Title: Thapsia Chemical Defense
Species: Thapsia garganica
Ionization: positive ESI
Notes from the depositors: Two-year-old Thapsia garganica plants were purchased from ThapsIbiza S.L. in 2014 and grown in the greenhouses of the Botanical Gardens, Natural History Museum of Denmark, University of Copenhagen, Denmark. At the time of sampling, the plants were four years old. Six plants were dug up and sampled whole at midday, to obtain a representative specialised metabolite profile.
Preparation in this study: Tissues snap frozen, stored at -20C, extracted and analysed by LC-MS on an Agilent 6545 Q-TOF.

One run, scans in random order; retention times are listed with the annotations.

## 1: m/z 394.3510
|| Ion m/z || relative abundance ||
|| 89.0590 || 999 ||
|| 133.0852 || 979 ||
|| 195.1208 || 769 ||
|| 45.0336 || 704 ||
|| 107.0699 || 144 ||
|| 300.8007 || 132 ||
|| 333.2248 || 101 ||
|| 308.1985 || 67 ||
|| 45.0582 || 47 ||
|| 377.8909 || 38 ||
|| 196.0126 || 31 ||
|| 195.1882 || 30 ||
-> Ion C21H48NO5+, likely [M+NH4]+ of C21H44O5; structure open. tR 247 s.
Annotated peaks: 45.0336: C2H5O+ | 107.0699: C4H11O3+ | 195.1208: C8H19O5+ loss of C13H29N
Candidates for C21H44O5 [M+NH4]+, with the chance of each: 2-[2-[2-(2-tridecoxyethoxy)ethoxy]ethoxy]ethanol, CCCCCCCCCCCCCOCCOCCOCCOCCO 13% | 2-[2-[2-(2-tridecan-7-yloxyethoxy)ethoxy]ethoxy]ethanol, CCCCCCC(CCCCCC)OCCOCCOCCOCCO 6% | CCCCCCCCCCCC(C)OCCOCCOCCOCCO (in silico) 4% | not listed 77%

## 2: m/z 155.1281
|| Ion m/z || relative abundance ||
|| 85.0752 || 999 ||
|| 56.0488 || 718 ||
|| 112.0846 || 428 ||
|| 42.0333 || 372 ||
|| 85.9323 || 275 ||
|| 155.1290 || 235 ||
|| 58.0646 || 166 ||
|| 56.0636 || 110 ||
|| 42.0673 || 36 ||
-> Ion C7H15N4+, likely [M+H]+ of C7H14N4; structure open. tR 589 s.
Annotated peaks: 42.0333: C2H4N+ loss of C5H11N3 | 56.0488: C3H6N+ loss of C4H9N3 | 58.0646: C3H8N+ loss of C4H7N3 | 85.0752: C4H9N2+ loss of C3H6N2 | 155.1290: precursor
Candidates for C7H14N4 [M+H]+, with the chance of each: 1,3,6,8-tetrazatricyclo[4.3.1.13,8]undecane, C1CN2CN3CN1CN(C2)C3 26% | 2-methyl-1,3,5,7-tetrazatricyclo[3.3.1.13,7]decane, CC1N2CN3CN(C2)CN1C3 9% | CN1CN2CC(=N)CN(C1)C2 (in silico) 4% | not listed 61%

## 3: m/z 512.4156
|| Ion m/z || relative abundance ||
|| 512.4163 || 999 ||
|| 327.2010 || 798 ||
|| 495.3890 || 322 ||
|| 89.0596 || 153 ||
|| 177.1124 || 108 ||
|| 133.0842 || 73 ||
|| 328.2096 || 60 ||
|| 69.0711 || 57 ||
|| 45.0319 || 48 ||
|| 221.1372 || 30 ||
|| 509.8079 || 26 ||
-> Ion C26H58NO8+, likely [M+NH4]+ of C26H54O8; structure open. tR 209 s.
Annotated peaks: 89.0596: C4H9O2+ | 177.1124: C8H17O4+ | 327.2010: C14H31O8+ loss of C12H27N | 495.3890: C26H55O8+ loss of NH3 | 512.4163: precursor
Candidates for C26H54O8 [M+NH4]+, with the chance of each: Dodecylheptaglycol, CCCCCCCCCCCCOCCOCCOCCOCCOCCOCCOCCO 18% | CCCCCCCCCCC(C)OCCOCCOCCOCCOCCOCCOCCO (in silico) 7% | CCCCCCCC(CCCC)OCCOCCOCCOCCOCCOCCOCCO 6% | not listed 69%

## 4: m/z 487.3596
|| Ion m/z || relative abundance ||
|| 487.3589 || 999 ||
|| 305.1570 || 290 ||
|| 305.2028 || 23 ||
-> Ion C25H52NaO7+, likely [M+Na]+ of C25H52O7; structure open. tR 494 s.
Annotated peaks: 305.1570: C12H26NaO7+ loss of C13H26 | 487.3589: precursor
Candidates for C25H52O7 [M+Na]+, with the chance of each: CCCCCCCCCCCCCOCCOCCOCCOCCOCCOCCO 18% | CCCCCCCCCCCC(C)OCCOCCOCCOCCOCCOCCO (in silico) 5% | not listed 77%

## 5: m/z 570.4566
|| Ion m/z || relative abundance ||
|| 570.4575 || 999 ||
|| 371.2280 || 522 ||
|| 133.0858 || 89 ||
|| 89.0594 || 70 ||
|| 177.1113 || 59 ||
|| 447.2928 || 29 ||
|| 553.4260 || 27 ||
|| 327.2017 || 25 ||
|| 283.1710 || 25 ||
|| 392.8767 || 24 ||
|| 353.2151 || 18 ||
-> Ion C29H64NO9+, likely [M+NH4]+ of C29H60O9; structure open. tR 232 s.
Annotated peaks: 89.0594: C4H9O2+ | 133.0858: C6H13O3+ | 177.1113: C8H17O4+ | 327.2017: C14H31O8+ | 371.2280: C16H35O9+ loss of C13H29N | 553.4260: C29H61O9+ loss of NH3 | 570.4575: precursor
Candidates for C29H60O9 [M+NH4]+, with the chance of each: CCCCCCCCCCCC(C)OCCOCCOCCOCCOCCOCCOCCOCCO 23% | CCCCCCCCCCCCCOCCOCCOCCOCCOCCOCCOCCOCCO 6% | CCCCCCC(CCCCCC)OCCOCCOCCOCCOCCOCCOCCOCCO (in silico) 3% | not listed 68%
